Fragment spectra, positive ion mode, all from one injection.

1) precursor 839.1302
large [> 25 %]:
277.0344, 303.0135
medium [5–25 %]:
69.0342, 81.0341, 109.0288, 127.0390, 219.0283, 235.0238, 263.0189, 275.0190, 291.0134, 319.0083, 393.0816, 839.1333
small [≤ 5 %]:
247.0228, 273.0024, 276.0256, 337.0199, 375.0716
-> Ion formula C38H31O22+; adduct and structure open. Class: Tannins. Eluted at 338 s.
Peak assignments: 839.1333 = precursor | 393.0816 = C18H17O10+ | 375.0716 = C18H15O9+ | 337.0199 = C14H9O10+ | 291.0134 = C13H7O8+ | 277.0344 = C13H9O7+ | 275.0190 = C13H7O7+ | 263.0189 = C12H7O7+ | 247.0228 = C12H7O6+ | 235.0238 = C11H7O6+ | 219.0283 = C11H7O5+ | 109.0288 = C6H5O2+ | 81.0341 = C5H5O+ | 69.0342 = C4H5O+

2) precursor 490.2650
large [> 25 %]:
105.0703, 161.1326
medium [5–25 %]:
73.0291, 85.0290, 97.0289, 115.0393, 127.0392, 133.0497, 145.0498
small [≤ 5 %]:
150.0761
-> C23H40NO10+; most likely C23H36O10 as [M+NH4]+. No structure assigned. Eluted at 339 s.
Peak assignments: 161.1326 = C12H17+ | 150.0761 = C5H12NO4+ | 145.0498 = C6H9O4+ | 133.0497 = C5H9O4+ | 115.0393 = C5H7O3+ | 105.0703 = C8H9+ | 97.0289 = C5H5O2+ | 85.0290 = C4H5O2+ | 73.0291 = C3H5O2+

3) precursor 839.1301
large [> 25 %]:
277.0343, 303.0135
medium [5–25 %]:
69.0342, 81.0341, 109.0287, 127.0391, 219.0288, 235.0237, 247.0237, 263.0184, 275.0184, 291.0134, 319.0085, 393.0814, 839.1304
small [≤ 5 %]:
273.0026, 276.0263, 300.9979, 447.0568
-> Ion formula C38H31O22+; adduct and structure open. Eluted at 339 s.
Peak assignments: 839.1304 = precursor | 447.0568 = C20H15O12+ | 393.0814 = C18H17O10+ | 291.0134 = C13H7O8+ | 277.0343 = C13H9O7+ | 275.0184 = C13H7O7+ | 263.0184 = C12H7O7+ | 247.0237 = C12H7O6+ | 235.0237 = C11H7O6+ | 219.0288 = C11H7O5+ | 109.0287 = C6H5O2+ | 81.0341 = C5H5O+ | 69.0342 = C4H5O+

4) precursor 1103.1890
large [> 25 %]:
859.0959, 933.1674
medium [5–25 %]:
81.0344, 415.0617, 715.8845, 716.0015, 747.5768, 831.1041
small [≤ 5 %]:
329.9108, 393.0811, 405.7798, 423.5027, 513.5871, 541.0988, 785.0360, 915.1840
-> No confident match or formula. Eluted at 348 s.

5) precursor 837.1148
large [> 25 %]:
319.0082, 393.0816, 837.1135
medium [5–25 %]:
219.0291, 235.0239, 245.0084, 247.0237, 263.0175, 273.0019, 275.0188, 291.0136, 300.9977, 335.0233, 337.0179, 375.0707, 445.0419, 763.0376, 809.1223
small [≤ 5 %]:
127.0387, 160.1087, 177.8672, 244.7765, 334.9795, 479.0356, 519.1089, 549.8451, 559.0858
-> Unassigned. Eluted at 351 s.

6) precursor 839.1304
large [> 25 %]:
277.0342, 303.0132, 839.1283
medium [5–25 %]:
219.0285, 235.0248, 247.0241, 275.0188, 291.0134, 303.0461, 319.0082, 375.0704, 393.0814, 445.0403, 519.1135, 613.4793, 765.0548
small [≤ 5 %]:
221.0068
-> Ion formula C38H31O22+; adduct and structure open. Eluted at 355 s.
Peak assignments: 839.1283 = precursor | 765.0548 = C34H21O21+ (C4H10O lost) | 519.1135 = C24H23O13+ | 445.0403 = C20H13O12+ | 393.0814 = C18H17O10+ | 375.0704 = C18H15O9+ | 291.0134 = C13H7O8+ | 277.0342 = C13H9O7+ | 275.0188 = C13H7O7+ | 247.0241 = C12H7O6+ | 235.0248 = C11H7O6+ | 219.0285 = C11H7O5+

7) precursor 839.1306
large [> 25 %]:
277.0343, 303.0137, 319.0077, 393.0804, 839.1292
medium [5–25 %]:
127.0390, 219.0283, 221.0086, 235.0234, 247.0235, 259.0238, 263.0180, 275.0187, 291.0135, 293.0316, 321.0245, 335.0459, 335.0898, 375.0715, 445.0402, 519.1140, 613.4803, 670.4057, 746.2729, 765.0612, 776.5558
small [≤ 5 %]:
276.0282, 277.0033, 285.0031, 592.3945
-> Ion formula C38H31O22+; adduct and structure open. Eluted at 357 s.
Peak assignments: 839.1292 = precursor | 765.0612 = C34H21O21+ (C4H10O lost) | 519.1140 = C24H23O13+ | 445.0402 = C20H13O12+ | 393.0804 = C18H17O10+ | 375.0715 = C18H15O9+ | 335.0459 = C8H15O14+ | 321.0245 = C14H9O9+ | 291.0135 = C13H7O8+ | 277.0343 = C13H9O7+ | 277.0033 = C5H9O13+ | 275.0187 = C13H7O7+ | 263.0180 = C12H7O7+ | 259.0238 = C13H7O6+ | 247.0235 = C12H7O6+ | 235.0234 = C11H7O6+ | 219.0283 = C11H7O5+

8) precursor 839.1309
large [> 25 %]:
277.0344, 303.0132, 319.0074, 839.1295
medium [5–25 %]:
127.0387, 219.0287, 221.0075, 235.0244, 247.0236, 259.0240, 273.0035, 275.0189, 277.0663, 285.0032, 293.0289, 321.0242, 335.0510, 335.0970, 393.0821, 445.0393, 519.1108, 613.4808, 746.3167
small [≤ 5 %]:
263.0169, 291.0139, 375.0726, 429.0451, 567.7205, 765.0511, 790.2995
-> Ion formula C38H31O22+; adduct and structure open. Eluted at 357 s.
Peak assignments: 839.1295 = precursor | 445.0393 = C20H13O12+ | 429.0451 = C20H13O11+ | 393.0821 = C18H17O10+ | 375.0726 = C18H15O9+ | 321.0242 = C14H9O9+ | 293.0289 = C13H9O8+ | 291.0139 = C13H7O8+ | 277.0344 = C13H9O7+ | 275.0189 = C13H7O7+ | 259.0240 = C13H7O6+ | 247.0236 = C12H7O6+ | 235.0244 = C11H7O6+ | 219.0287 = C11H7O5+

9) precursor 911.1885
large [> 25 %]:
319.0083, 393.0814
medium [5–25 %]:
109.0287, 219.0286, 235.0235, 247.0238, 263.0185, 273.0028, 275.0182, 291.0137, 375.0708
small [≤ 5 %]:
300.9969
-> Not annotated. Eluted at 360 s.

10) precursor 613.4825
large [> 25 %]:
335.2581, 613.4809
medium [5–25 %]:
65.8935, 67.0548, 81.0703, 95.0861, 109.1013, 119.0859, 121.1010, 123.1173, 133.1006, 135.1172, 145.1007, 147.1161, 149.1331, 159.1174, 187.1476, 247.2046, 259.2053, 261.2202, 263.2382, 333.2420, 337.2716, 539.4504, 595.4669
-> C39H65O5+; most likely C39H64O5 as [M+H]+. No structure assigned. Eluted at 365 s.
Peak assignments: 613.4809 = precursor | 335.2581 = C21H35O3+ | 333.2420 = C21H33O3+ | 263.2382 = C18H31O+ | 261.2202 = C18H29O+ | 259.2053 = C18H27O+ | 247.2046 = C17H27O+ | 187.1476 = C14H19+ | 159.1174 = C12H15+ | 149.1331 = C11H17+ | 147.1161 = C11H15+ | 145.1007 = C11H13+ | 135.1172 = C10H15+ | 133.1006 = C10H13+ | 123.1173 = C9H15+ | 121.1010 = C9H13+ | 119.0859 = C9H11+ | 109.1013 = C8H13+ | 95.0861 = C7H11+ | 81.0703 = C6H9+ | 67.0548 = C5H7+

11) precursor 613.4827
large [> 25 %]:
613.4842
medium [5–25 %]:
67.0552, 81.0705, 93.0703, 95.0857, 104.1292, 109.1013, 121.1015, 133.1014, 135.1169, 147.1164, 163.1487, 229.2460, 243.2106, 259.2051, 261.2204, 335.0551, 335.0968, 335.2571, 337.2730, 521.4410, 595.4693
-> C39H65O5+; most likely C39H64O5 as [M+H]+. No structure assigned. Eluted at 366 s.
Peak assignments: 613.4842 = precursor | 337.2730 = C21H37O3+ | 335.2571 = C21H35O3+ | 261.2204 = C18H29O+ | 259.2051 = C18H27O+ | 243.2106 = C18H27+ | 163.1487 = C12H19+ | 147.1164 = C11H15+ | 135.1169 = C10H15+ | 133.1014 = C10H13+ | 121.1015 = C9H13+ | 109.1013 = C8H13+ | 95.0857 = C7H11+ | 93.0703 = C7H9+ | 81.0705 = C6H9+ | 67.0552 = C5H7+

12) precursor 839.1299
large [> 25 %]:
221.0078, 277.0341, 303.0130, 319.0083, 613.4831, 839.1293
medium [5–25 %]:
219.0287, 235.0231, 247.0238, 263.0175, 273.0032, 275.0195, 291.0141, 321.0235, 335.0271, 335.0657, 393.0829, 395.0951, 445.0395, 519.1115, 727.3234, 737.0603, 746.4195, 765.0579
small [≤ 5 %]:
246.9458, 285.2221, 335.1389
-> Ion formula C38H31O22+; adduct and structure open. Eluted at 368 s.
Peak assignments: 839.1293 = precursor | 765.0579 = C34H21O21+ (C4H10O lost) | 737.0603 = C33H21O20+ | 519.1115 = C24H23O13+ | 445.0395 = C20H13O12+ | 393.0829 = C18H17O10+ | 321.0235 = C14H9O9+ | 291.0141 = C13H7O8+ | 277.0341 = C13H9O7+ | 275.0195 = C13H7O7+ | 247.0238 = C12H7O6+ | 235.0231 = C11H7O6+ | 219.0287 = C11H7O5+

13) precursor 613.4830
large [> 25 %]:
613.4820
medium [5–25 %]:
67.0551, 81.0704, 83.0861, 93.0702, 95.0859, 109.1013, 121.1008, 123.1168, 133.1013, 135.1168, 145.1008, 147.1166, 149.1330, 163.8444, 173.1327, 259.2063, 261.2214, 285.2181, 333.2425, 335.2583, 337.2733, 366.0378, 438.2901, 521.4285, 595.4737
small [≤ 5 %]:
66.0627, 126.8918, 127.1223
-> Ion formula C39H65O5+; adduct and structure open. Eluted at 368 s.
Peak assignments: 613.4820 = precursor | 595.4737 = C39H63O4+ (H2O lost) | 337.2733 = C21H37O3+ | 335.2583 = C21H35O3+ | 333.2425 = C21H33O3+ | 261.2214 = C18H29O+ | 259.2063 = C18H27O+ | 173.1327 = C13H17+ | 149.1330 = C11H17+ | 147.1166 = C11H15+ | 145.1008 = C11H13+ | 135.1168 = C10H15+ | 133.1013 = C10H13+ | 123.1168 = C9H15+ | 121.1008 = C9H13+ | 109.1013 = C8H13+ | 95.0859 = C7H11+ | 93.0702 = C7H9+ | 83.0861 = C6H11+ | 81.0704 = C6H9+ | 67.0551 = C5H7+

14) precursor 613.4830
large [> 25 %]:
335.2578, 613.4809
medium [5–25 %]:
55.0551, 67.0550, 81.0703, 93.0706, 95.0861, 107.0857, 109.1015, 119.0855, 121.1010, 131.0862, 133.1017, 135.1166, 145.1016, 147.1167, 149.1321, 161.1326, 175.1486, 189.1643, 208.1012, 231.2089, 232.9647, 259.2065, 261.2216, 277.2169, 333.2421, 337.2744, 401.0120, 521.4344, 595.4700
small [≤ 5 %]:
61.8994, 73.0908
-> Ion formula C39H65O5+; adduct and structure open. Eluted at 369 s.
Peak assignments: 613.4809 = precursor | 595.4700 = C39H63O4+ (H2O lost) | 521.4344 = C36H57O2+ (C3H8O3 lost) | 337.2744 = C21H37O3+ | 335.2578 = C21H35O3+ | 333.2421 = C21H33O3+ | 277.2169 = C18H29O2+ | 261.2216 = C18H29O+ | 259.2065 = C18H27O+ | 189.1643 = C14H21+ | 175.1486 = C13H19+ | 161.1326 = C12H17+ | 149.1321 = C11H17+ | 147.1167 = C11H15+ | 145.1016 = C11H13+ | 135.1166 = C10H15+ | 133.1017 = C10H13+ | 131.0862 = C10H11+ | 121.1010 = C9H13+ | 119.0855 = C9H11+ | 109.1015 = C8H13+ | 107.0857 = C8H11+ | 95.0861 = C7H11+ | 93.0706 = C7H9+ | 81.0703 = C6H9+ | 67.0550 = C5H7+ | 55.0551 = C4H7+

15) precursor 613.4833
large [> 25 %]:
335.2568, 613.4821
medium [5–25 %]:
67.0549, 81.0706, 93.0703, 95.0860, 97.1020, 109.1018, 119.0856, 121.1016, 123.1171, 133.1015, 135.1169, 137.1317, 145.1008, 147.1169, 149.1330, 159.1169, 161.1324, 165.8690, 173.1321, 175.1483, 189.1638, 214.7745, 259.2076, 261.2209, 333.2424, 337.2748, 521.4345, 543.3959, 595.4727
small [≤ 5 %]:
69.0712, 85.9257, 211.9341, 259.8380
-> Ion formula C39H65O5+; adduct and structure open. Eluted at 370 s.
Peak assignments: 613.4821 = precursor | 595.4727 = C39H63O4+ (H2O lost) | 521.4345 = C36H57O2+ (C3H8O3 lost) | 337.2748 = C21H37O3+ | 335.2568 = C21H35O3+ | 333.2424 = C21H33O3+ | 261.2209 = C18H29O+ | 189.1638 = C14H21+ | 175.1483 = C13H19+ | 173.1321 = C13H17+ | 161.1324 = C12H17+ | 159.1169 = C12H15+ | 149.1330 = C11H17+ | 147.1169 = C11H15+ | 145.1008 = C11H13+ | 137.1317 = C10H17+ | 135.1169 = C10H15+ | 133.1015 = C10H13+ | 123.1171 = C9H15+ | 121.1016 = C9H13+ | 119.0856 = C9H11+ | 109.1018 = C8H13+ | 97.1020 = C7H13+ | 95.0860 = C7H11+ | 93.0703 = C7H9+ | 81.0706 = C6H9+ | 67.0549 = C5H7+

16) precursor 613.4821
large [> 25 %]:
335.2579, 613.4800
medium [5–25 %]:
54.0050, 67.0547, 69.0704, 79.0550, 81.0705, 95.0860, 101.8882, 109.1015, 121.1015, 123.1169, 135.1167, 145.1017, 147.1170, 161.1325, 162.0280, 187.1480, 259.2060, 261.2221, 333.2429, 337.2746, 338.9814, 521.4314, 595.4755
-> C39H65O5+; most likely C39H64O5 as [M+H]+. No structure assigned. Eluted at 372 s.
Peak assignments: 613.4800 = precursor | 595.4755 = C39H63O4+ (H2O lost) | 337.2746 = C21H37O3+ | 335.2579 = C21H35O3+ | 333.2429 = C21H33O3+ | 261.2221 = C18H29O+ | 259.2060 = C18H27O+ | 187.1480 = C14H19+ | 161.1325 = C12H17+ | 147.1170 = C11H15+ | 145.1017 = C11H13+ | 135.1167 = C10H15+ | 123.1169 = C9H15+ | 121.1015 = C9H13+ | 109.1015 = C8H13+ | 95.0860 = C7H11+ | 81.0705 = C6H9+ | 79.0550 = C6H7+ | 69.0704 = C5H9+ | 67.0547 = C5H7+

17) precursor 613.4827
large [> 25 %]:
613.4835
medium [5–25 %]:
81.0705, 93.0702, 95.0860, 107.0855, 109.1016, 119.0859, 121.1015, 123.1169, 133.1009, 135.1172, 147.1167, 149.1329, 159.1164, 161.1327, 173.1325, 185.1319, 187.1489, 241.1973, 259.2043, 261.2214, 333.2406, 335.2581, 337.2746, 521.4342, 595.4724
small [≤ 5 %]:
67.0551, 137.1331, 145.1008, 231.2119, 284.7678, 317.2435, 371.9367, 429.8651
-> C39H65O5+; most likely C39H64O5 as [M+H]+. No structure assigned. Eluted at 373 s.
Peak assignments: 613.4835 = precursor | 595.4724 = C39H63O4+ (H2O lost) | 521.4342 = C36H57O2+ (C3H8O3 lost) | 337.2746 = C21H37O3+ | 335.2581 = C21H35O3+ | 261.2214 = C18H29O+ | 231.2119 = C17H27+ | 187.1489 = C14H19+ | 185.1319 = C14H17+ | 173.1325 = C13H17+ | 161.1327 = C12H17+ | 159.1164 = C12H15+ | 149.1329 = C11H17+ | 147.1167 = C11H15+ | 145.1008 = C11H13+ | 137.1331 = C10H17+ | 135.1172 = C10H15+ | 133.1009 = C10H13+ | 123.1169 = C9H15+ | 121.1015 = C9H13+ | 119.0859 = C9H11+ | 109.1016 = C8H13+ | 107.0855 = C8H11+ | 95.0860 = C7H11+ | 93.0702 = C7H9+ | 81.0705 = C6H9+ | 67.0551 = C5H7+

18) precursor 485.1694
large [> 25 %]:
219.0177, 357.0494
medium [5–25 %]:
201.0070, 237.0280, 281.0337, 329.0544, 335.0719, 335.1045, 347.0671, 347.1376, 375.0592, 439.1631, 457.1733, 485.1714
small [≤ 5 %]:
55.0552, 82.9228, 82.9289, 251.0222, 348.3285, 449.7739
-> No annotation. Eluted at 373 s.

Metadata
Organism or sample type: Arctostaphylos uva-ursi
MS platform: Orbitrap Fusion
Setting: botanical garden, adult live plants
Material: leaf
Project: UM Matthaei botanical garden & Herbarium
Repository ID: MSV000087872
